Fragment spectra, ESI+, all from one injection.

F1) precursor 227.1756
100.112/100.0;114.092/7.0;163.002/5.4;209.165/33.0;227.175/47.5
Ion formula C12H23N2O2+; adduct and structure open. Eluted at 4.5 min.
Peak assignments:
  100.112 C6H14N+
  114.092 C6H12NO+
  209.165 C12H21N2O+
  227.175 C12H23N2O2+ (precursor)

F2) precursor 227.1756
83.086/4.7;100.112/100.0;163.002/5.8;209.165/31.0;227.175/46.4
Ion formula C12H23N2O2+; adduct and structure open. Eluted at 4.6 min.
Peak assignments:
  83.086 C6H11+
  100.112 C6H14N+
  209.165 C12H21N2O+
  227.175 C12H23N2O2+ (precursor)

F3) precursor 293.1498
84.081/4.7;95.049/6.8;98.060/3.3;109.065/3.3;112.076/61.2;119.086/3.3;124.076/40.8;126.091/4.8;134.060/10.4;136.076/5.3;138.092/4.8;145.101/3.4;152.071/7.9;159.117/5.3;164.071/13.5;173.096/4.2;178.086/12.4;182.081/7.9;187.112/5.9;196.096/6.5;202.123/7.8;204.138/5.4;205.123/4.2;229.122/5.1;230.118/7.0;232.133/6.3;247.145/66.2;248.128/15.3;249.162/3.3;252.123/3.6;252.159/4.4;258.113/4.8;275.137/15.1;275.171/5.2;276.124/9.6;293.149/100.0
Ion formula C15H21N2O4+; adduct and structure open. Eluted at 4.7 min.
Peak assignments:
  84.081 C5H10N+
  95.049 C6H7O+
  98.060 C5H8NO+
  109.065 C7H9O+
  112.076 C6H10NO+
  119.086 C9H11+
  124.076 C7H10NO+
  126.091 C7H12NO+
  134.060 C8H8NO+
  136.076 C8H10NO+
  138.092 C8H12NO+
  145.101 C11H13+
  152.071 C8H10NO2+
  159.117 C12H15+
  164.071 C9H10NO2+
  173.096 C12H13O+
  178.086 C10H12NO2+
  182.081 C9H12NO3+
  187.112 C13H15O+
  196.096 C10H14NO3+
  202.123 C13H16NO+
  204.138 C13H18NO+
  205.123 C13H17O2+
  230.118 C14H16NO2+
  232.133 C14H18NO2+
  247.145 C14H19N2O2+
  248.128 C14H18NO3+
  252.123 C13H18NO4+
  258.113 C15H16NO3+
  276.124 C15H18NO4+
  293.149 C15H21N2O4+ (precursor)

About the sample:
Source given for the study: environmental samples
Instrument: Q Exactive
Method: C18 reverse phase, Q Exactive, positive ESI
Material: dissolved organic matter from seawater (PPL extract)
Extract: solid phase extraction (PPL), methanol
Project: Lab ETNP 2017 and 2018
Keywords: DOM, marine metabolomes
